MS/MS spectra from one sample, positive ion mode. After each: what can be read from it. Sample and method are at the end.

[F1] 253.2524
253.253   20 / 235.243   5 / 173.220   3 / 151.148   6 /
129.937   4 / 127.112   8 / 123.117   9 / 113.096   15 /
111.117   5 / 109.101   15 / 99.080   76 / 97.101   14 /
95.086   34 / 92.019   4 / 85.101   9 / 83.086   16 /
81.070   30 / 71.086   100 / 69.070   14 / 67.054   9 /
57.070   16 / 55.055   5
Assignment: The ion is C17H33O+. It comes off at 7.1 min.
Annotated peaks: 55.055 C4H7+ loss of C13H26O; 57.070 C4H9+ loss of C13H24O; 67.054 C5H7+ loss of C12H26O; 69.070 C5H9+ loss of C12H24O; 71.086 C5H11+ loss of C12H22O; 81.070 C6H9+ loss of C11H24O; 83.086 C6H11+ loss of C11H22O; 85.101 C6H13+ loss of C11H20O; 95.086 C7H11+ loss of C10H22O; 97.101 C7H13+ loss of C10H20O; 99.080 C6H11O+ loss of C11H22; 109.101 C8H13+ loss of C9H20O; 111.117 C8H15+ loss of C9H18O; 113.096 C7H13O+ loss of C10H20; 123.117 C9H15+ loss of C8H18O; 127.112 C8H15O+ loss of C9H18; 151.148 C11H19+ loss of C6H14O; 235.243 C17H31+ loss of H2O; 253.253 C17H33O+ precursor

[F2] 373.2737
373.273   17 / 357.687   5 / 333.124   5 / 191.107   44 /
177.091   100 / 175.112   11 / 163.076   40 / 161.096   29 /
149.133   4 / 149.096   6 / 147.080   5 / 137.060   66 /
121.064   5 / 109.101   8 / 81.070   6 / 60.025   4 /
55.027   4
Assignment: The ion is C24H37O3+. It comes off at 7.1 min.
Annotated peaks: 81.070 C6H9+; 109.101 C8H13+; 121.064 C8H9O+; 137.060 C8H9O2+; 147.080 C10H11O+; 149.096 C10H13O+; 149.133 C11H17+; 161.096 C11H13O+; 163.076 C10H11O2+; 175.112 C12H15O+ loss of C12H22O2; 177.091 C11H13O2+ loss of C13H24O; 191.107 C12H15O2+ loss of C12H22O; 373.273 C24H37O3+ precursor

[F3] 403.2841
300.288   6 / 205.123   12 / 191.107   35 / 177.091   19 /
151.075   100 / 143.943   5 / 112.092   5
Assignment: The ion is C25H39O4+. It comes off at 7.1 min.
Annotated peaks: 151.075 C9H11O2+; 177.091 C11H13O2+; 191.107 C12H15O2+; 205.123 C13H17O2+ loss of C12H22O2

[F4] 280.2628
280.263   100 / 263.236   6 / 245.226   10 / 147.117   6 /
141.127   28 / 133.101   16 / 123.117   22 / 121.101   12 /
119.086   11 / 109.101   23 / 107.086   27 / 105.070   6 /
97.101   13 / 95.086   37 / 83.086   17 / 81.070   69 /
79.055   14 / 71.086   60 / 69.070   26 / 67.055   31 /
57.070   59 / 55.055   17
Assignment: The ion is C18H34NO+. Likely class: Fatty Acyls. It comes off at 7.1 min.
Annotated peaks: 55.055 C4H7+; 57.070 C4H9+; 67.055 C5H7+; 69.070 C5H9+; 71.086 C5H11+; 79.055 C6H7+; 81.070 C6H9+ loss of C12H25NO; 83.086 C6H11+ loss of C12H23NO; 95.086 C7H11+ loss of C11H23NO; 97.101 C7H13+ loss of C11H21NO; 105.070 C8H9+ loss of C10H25NO; 107.086 C8H11+ loss of C10H23NO; 109.101 C8H13+ loss of C10H21NO; 119.086 C9H11+ loss of C9H23NO; 121.101 C9H13+ loss of C9H21NO; 123.117 C9H15+ loss of C9H19NO; 133.101 C10H13+ loss of C8H21NO; 141.127 C9H17O+ loss of C9H17N; 147.117 C11H15+ loss of C7H19NO; 245.226 C18H29+ loss of H2O + NH3; 280.263 C18H34NO+ precursor

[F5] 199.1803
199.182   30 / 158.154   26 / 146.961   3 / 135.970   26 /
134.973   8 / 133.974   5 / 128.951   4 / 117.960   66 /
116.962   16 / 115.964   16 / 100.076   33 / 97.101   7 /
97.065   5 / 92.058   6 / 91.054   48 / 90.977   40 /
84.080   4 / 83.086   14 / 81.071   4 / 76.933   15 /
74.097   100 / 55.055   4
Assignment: C11H23N2O+; most likely C11H22N2O as [M+H]+. No structure assigned. Likely class: Organic carbonic acids and derivatives. It comes off at 7.2 min.
Structure candidates for C11H22N2O [M+H]+, most likely first: 3-cyclohexyl-1,1-diethylurea, CCN(CC)C(=O)NC1CCCCC1 (38%); not listed (62%)
Annotated peaks: 74.097 C4H12N+ loss of C7H11NO; 81.071 C6H9+ loss of C5H14N2O; 83.086 C6H11+ loss of C5H12N2O; 91.054 C7H7+ loss of C4H16N2O; 97.065 C6H9O+ loss of C5H14N2; 97.101 C7H13+ loss of C4H10N2O; 100.076 C5H10NO+ loss of C6H13N; 158.154 C9H20NO+ loss of C2H3N; 199.182 C11H23N2O+ precursor

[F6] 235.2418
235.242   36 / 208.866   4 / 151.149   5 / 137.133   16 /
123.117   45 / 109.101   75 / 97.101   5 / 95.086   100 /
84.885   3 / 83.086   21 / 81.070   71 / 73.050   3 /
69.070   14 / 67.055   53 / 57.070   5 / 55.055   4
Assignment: The ion is C17H31+. It comes off at 7.2 min.
Structure candidates, most likely first: heptadeca-8,10-dien-7-ol, CCCCCCC=CC=CC(O)CCCCCC as [M+H-H2O]+ (14%); heptadeca-9,11-dien-8-ol, CCCCCC=CC=CC(O)CCCCCCC as [M+H-H2O]+ (14%); heptadeca-7,9-dien-6-ol, CCCCCCCC=CC=CC(O)CCCCC as [M+H-H2O]+ (13%); 3Z,6Z,9Z-Heptadecatriene, CCC=CCC=CCC=CCCCCCCC as [M+H]+ (8%); not listed (51%)
Annotated peaks: 55.055 C4H7+ loss of C13H24; 57.070 C4H9+ loss of C13H22; 67.055 C5H7+ loss of C12H24; 69.070 C5H9+ loss of C12H22; 81.070 C6H9+ loss of C11H22; 83.086 C6H11+ loss of C11H20; 95.086 C7H11+ loss of C10H20; 97.101 C7H13+ loss of C10H18; 109.101 C8H13+ loss of C9H18; 123.117 C9H15+ loss of C8H16; 137.133 C10H17+ loss of C7H14; 151.149 C11H19+ loss of C6H12; 235.242 C17H31+ precursor

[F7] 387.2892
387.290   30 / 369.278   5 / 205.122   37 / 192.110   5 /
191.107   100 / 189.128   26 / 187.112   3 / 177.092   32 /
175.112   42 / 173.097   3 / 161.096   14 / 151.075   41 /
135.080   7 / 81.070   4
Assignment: Tentative composition C25H39O3+. It comes off at 7.4 min.
Annotated peaks: 135.080 C9H11O+; 151.075 C9H11O2+; 161.096 C11H13O+; 175.112 C12H15O+; 177.092 C11H13O2+; 189.128 C13H17O+ loss of C12H22O2; 191.107 C12H15O2+ loss of C13H24O; 205.122 C13H17O2+ loss of C12H22O; 369.278 C25H37O2+ loss of H2O; 387.290 C25H39O3+ precursor

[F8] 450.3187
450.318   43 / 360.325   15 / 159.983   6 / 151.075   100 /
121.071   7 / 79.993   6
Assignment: No confident match or formula. It comes off at 7.5 min.

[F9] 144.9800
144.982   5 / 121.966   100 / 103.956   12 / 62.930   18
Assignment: Unassigned. It comes off at 7.5 min.

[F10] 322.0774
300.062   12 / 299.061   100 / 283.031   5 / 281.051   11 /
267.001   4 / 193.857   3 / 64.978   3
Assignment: Unknown. It comes off at 7.6 min.

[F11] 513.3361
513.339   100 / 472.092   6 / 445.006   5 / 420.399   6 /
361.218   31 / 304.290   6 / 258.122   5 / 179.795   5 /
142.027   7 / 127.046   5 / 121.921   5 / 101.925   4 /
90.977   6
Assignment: No confident match or formula. It comes off at 7.7 min.

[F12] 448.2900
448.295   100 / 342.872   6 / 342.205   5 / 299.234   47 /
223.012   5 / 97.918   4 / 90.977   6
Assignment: Not annotated. It comes off at 7.7 min.

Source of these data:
Organism or sample type: Rattus norvegicus
Mass spectrometer: Q Exactive
Preparation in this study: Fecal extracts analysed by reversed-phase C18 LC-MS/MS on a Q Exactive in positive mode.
Material: feces
Treatment: control diet
Study: ONR Primary - Rat - fecal
